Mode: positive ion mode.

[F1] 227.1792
>15%:
157.1013 [C12H13+ (loss of C5H10)] 171.1166 [C13H15+ (loss of C4H8)] 227.1795 [precursor]
<15%:
84.9596 91.0542 [C7H7+] 129.0697 [C10H9+ (loss of C7H14)] 132.1684 185.1323 [C14H17+ (loss of C3H6)] 192.9115
Assignment: Composition C17H23+; not identified further. Estimated probability 0.98. RT 5.8 min.
Candidates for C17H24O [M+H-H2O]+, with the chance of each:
- Cc1ccc2c(c1)CCC(C)(O)CCC1(C)CC21: 9%
- 1,1,4a,6-tetramethyl-3,4,9,9a-tetrahydro-2H-fluoren-9-ol, Cc1ccc2c(c1)C1(C)CCCC(C)(C)C1C2O: 6%
- CC1(C)CCC(C)(C)c2cc3c(cc21)CCC3O: 5%
- not listed: 80%

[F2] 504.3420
>15%:
86.0965 [C5H12N+] 104.1069 [C5H14NO+] 124.9999 163.0155 445.2689 [C21H43NaO6P+ (loss of C3H9N)] 504.3449 [precursor]
<15%:
69.0700 71.0732 83.0855 [C6H11+] 95.0853 [C7H11+] 181.0263 184.0735 405.3543 446.2749
Assignment: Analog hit: LPC O-16:1 | [M+Na]+ | delta +2.0157 | +H2. 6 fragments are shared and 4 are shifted. That gives C24H52NO6P ([M+Na]+). Most simply two more hydrogens (a reduced form), position undetermined. Treat the relationship as a lead only. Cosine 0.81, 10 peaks. RT 6.4 min.

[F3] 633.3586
>15%:
70.0653 [C4H8N+] 72.0810 [C4H10N+] 86.0964 [C5H12N+] 120.0805 [C8H10N+] 167.0812 [C8H11N2O2+] 185.0918 [C8H13N2O3+] 217.1335 [C13H17N2O+] 245.1281 [C14H17N2O2+] 280.1647 [C14H22N3O3+] 298.1743 314.1489 [C17H20N3O3+] 332.1603 [C17H22N3O4+]
<15%:
84.0808 [C5H10N+] 173.1283 [C8H17N2O2+]
Assignment: Likely formula C31H48N6O8 ([M+H]+, ion C31H49N6O8+). Likely class: Polypeptides. Estimated probability 0.92. RT 3.4 min.
Candidates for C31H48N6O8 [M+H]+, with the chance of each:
- CC(C)CC(NC(=O)C(CO)NC(=O)C1CCCN1C(=O)C(N)Cc1ccccc1)C(=O)NC(C(=O)NC(C)C(=O)O)C(C)C (in silico): 10%
- not listed: 90%

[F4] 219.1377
>15%:
81.0700 [C6H9+] 91.0542 [C7H7+] 105.0697 [C8H9+] 117.0697 [C9H9+] 119.0854 [C9H11+] 131.0854 [C10H11+ (loss of C4H8O2)] 141.0697 [C11H9+ (loss of C3H10O2)] 145.1006 [C11H13+ (loss of C3H6O2)] 157.1012 [C12H13+ (loss of C2H6O2)] 159.1168 [C12H15+ (loss of C2H4O2)] 173.1322 [C13H17+ (loss of CH2O2)] 183.1164 [C14H15+ (loss of 2 H2O)] 201.1272 [C14H17O+ (loss of H2O)] 219.1387 [precursor]
Assignment: Composition C14H19O2+; not identified further. Estimated probability 0.99. RT 6.6 min.

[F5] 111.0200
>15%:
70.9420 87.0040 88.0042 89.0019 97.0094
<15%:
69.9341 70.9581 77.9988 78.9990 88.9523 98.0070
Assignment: No confident match or formula. RT 5.1 min.

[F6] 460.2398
>15%:
86.0966 [C5H12N+] 101.0707 [C4H9N2O+] 102.0546 [C4H8NO2+] 129.0655 [C5H9N2O2+] 132.1016 [C6H14NO2+] 201.0867 [C8H13N2O4+] 258.1079 [C10H16N3O5+]
<15%:
70.0652 [C4H8N+] 75.0874 173.0921 [C7H13N2O3+] 183.0776 280.2018 [C15H26N3O2+] 344.1356 [C16H18N5O4+] 346.1457
Assignment: Likely formula C19H33N5O8 ([M+H]+, ion C19H34N5O8+). Estimated probability 0.95. RT 1.6 min.

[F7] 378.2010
>15%:
70.0653 [C4H8N+] 120.0806 [C8H10N+] 217.1335 [C13H17N2O+] 231.1336 [C10H19N2O4+]
<15%:
86.0963 [C5H12N+] 116.0704 134.0809 [C5H12NO3+] 144.0653 213.1232 [C10H17N2O3+] 232.1369 245.1274 [C14H17N2O2+] 291.1335 [C15H19N2O4+ (loss of C4H9NO)] 360.1919 378.2023 [precursor]
Assignment: Likely formula C19H27N3O5 ([M+H]+, ion C19H28N3O5+). Estimated probability 0.99. RT 2.7 min.

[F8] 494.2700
>15%:
70.0653 [C4H8N+] 72.0809 [C4H10N+] 84.0444 [C4H6NO+] 84.0806 [C5H10N+] 86.0965 [C5H12N+] 110.0708 [C5H8N3+] 129.1020 [C6H13N2O+] 169.0967 [C8H13N2O2+] 227.1134 [C9H15N4O3+]
<15%:
102.0546 [C4H8NO2+] 120.0811 [C8H10N+] 136.0753 [C8H10NO+] 141.1018 [C7H13N2O+] 494.2697 [precursor]
Assignment: Likely formula C22H35N7O6 ([M+H]+, ion C22H36N7O6+). Estimated probability 0.94. RT 2.4 min.

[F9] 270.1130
>15%:
225.0912 [C10H18NaO2S+ (loss of CH3NO)] 252.1021 [C11H19NNaO2S+ (loss of H2O)] 270.1143 [precursor]
<15%:
52.9013 64.9006 70.0654 [C4H8N+] 72.0809 [C4H10N+] 72.8945 86.0965 [C5H12N+]
Assignment: Likely formula C11H21NO3S ([M+Na]+, ion C11H21NNaO3S+). Another ion of the same compound would help confirm this. Estimated probability 0.93. RT 3.0 min.

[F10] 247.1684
>15%:
124.0868 145.1008 [C11H13+] 187.1479 [C14H19+ (loss of C2H4O2)] 201.1264 [C14H17O+ (loss of C2H6O)] 229.1580 [C16H21O+ (loss of H2O)] 247.1689 [precursor]
<15%:
91.0544 [C7H7+] 95.0852 [C7H11+] 105.0699 [C8H9+] 119.0854 [C9H11+] 131.0853 [C10H11+] 133.1010 [C10H13+] 159.1165 [C12H15+ (loss of C4H8O2)] 211.1475 [C16H19+ (loss of 2 H2O)]
Assignment: Composition C16H23O2+; not identified further. Estimated probability 1.00. RT 6.5 min.

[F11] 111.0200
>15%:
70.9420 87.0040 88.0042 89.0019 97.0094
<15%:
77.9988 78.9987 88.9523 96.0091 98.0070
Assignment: Unknown. RT 5.7 min.

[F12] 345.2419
>15%:
67.0544 [C5H7+] 95.0853 [C7H11+] 109.1012 [C8H13+] 133.0645 [C9H9O+] 215.1423 [C15H19O+] 327.2310 [C22H31O2+ (loss of H2O)]
<15%:
81.0700 [C6H9+] 93.0699 [C7H9+] 105.0698 [C8H9+] 117.0696 [C9H9+] 131.0854 [C10H11+] 145.0645 [C10H9O+] 159.0803 [C11H11O+] 309.2212 [C22H29O+ (loss of 2 H2O)]
Assignment: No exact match. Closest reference: prostaglandin J2, CCCCCC(O)C=CC1=C(C=CCCCCC(=O)O)CCC1=O ([M+H-H2O]+ 317.2111), shifted by +28.0313 (+C2H4). 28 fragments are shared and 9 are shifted. That gives C22H33O3+. Treat the relationship as a lead only. RT 5.7 min.

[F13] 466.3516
>15%:
60.0812 [C3H10N+] 85.0284 [C4H5O2+] 466.3526 [precursor]
<15%:
67.0544 [C5H7+] 69.0701 81.0699 [C6H9+] 83.0857 93.0698 [C7H9+] 95.0854 [C7H11+] 144.1019 [C7H14NO2+] 145.0492 294.1614 430.2268 456.8166
Assignment: acylcarnitine; CAR 20:3;O; C27H47NO5; [M+H]+. The places of the oxygens and of any double bond are not determined. RT 6.1 min.

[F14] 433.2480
>15%:
70.0653 [C4H8N+] 84.0807 [C5H10N+] 86.0964 [C5H12N+] 129.1020 [C6H13N2O+] 130.0862 [C6H12NO2+] 147.1125 [C6H15N2O2+] 260.1961 [C12H26N3O3+] 433.2468 [precursor]
<15%:
72.0809 [C4H10N+] 84.0443 98.0601 104.0527 [C4H10NS+] 110.0713 [C5H8N3+] 146.0630 [C6H12NOS+]
Assignment: Likely formula C19H36N4O5S ([M+H]+, ion C19H37N4O5S+). Estimated probability 0.92. RT 2.3 min.

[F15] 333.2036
>15%:
333.2038 [precursor]
<15%:
62.9697 71.0859 [C5H11+] 72.0471 93.0697 [C7H9+] 99.0804 [C6H11O+] 105.0698 [C8H9+] 111.0437 [C6H7O2+] 129.0544 [C6H9O3+] 161.1348 208.0082 315.2313
Assignment: Composition C18H30NaO4+; not identified further. Another ion of the same compound would help confirm this. Estimated probability 0.91. RT 5.9 min.

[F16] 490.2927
>15%:
86.0963 [C5H12N+] 104.1067 [C5H14NO+] 184.0732 [C5H15NO4P+]
<15%:
60.9208
Assignment: Likely formula C24H44NO7P ([M+H]+, ion C24H45NO7P+). Estimated probability 0.98. RT 5.3 min.

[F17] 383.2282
>15%:
70.0653 [C4H8N+] 127.0863 [C6H11N2O+] 155.0813 [C7H11N2O2+]
<15%:
72.0809 84.0443 84.0807 [C5H10N+] 86.0964 [C5H12N+] 110.0711 128.0901 129.1020 [C6H13N2O+] 229.1541 [C11H21N2O3+] 252.1331 [C12H18N3O3+]
Assignment: Likely formula C18H30N4O5 ([M+H]+, ion C18H31N4O5+). Estimated probability 0.99. RT 2.2 min.
Candidates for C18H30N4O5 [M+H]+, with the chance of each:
- CC(C)CC(NC(=O)C1CCCN1C(=O)C1CCCN1C(=O)CN)C(=O)O (in silico): 10%
- CCC(C)C(NC(=O)C1CCCN1C(=O)C1CCCN1C(=O)CN)C(=O)O (in silico): 6%
- not listed: 84%

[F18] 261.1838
>15%:
105.0697 [C8H9+] 119.0854 [C9H11+] 131.0851 [C10H11+] 159.1167 [C12H15+] 261.1851 [precursor]
<15%:
67.0544 [C5H7+] 84.9597 91.0539 [C7H7+] 133.1016 [C10H13+] 183.1161 [C14H15+ (loss of C3H10O2)] 199.1472 [C15H19+ (loss of C2H6O2)] 201.1630 [C15H21+ (loss of C2H4O2)] 210.0860 243.1739 [C17H23O+ (loss of H2O)]
Assignment: The ion is best explained as C17H25O2+. RT 5.5 min.

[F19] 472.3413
>15%:
60.0812 [C3H10N+] 67.0545 [C5H7+] 81.0701 [C6H9+] 85.0285 [C4H5O2+] 93.0697 [C7H9+] 472.3391 [precursor]
<15%:
79.0542 [C6H7+] 91.0542 [C7H7+] 107.0854 [C8H11+] 119.0852 [C9H11+] 144.1018 [C7H14NO2+] 155.0110 159.1164 [C12H15+] 345.7102
Assignment: Composition C29H46NO4+; not identified further. Likely class: Fatty Acyls. Estimated probability 1.00. RT 6.4 min.

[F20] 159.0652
>15%:
55.9348 57.0339 [C3H5O+] 159.0651 [precursor]
<15%:
61.0286 [C2H5O2+ (loss of C5H6O2)] 72.9374 97.0072 99.0441 [C5H7O2+ (loss of C2H4O2)] 113.9637 117.0545 [C5H9O3+ (loss of C2H2O)] 117.9593 125.0024 128.9505 135.9447 146.9616
Assignment: Composition C7H11O4+; not identified further. Estimated probability 1.00. RT 3.0 min.
Candidates, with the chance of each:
- Glyceryl diacetate, CC(=O)OCC(CO)OC(C)=O as [M+H-H2O]+: 30%
- (3-acetyloxy-2-hydroxypropyl) acetate, CC(=O)OCC(O)COC(C)=O as [M+H-H2O]+: 19%
- 2-acetyloxyprop-1-enyl acetate, CC(=O)OC=C(C)OC(C)=O as [M+H]+: 5%
- not listed: 46%

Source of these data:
Species: Mus musculus
Acquired on: Q Exactive
Preparation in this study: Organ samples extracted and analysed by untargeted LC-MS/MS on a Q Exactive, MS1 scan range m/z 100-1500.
This injection: sex: female; material: spleen
Project: ABX 3D Mouse Plates 22-28
MassIVE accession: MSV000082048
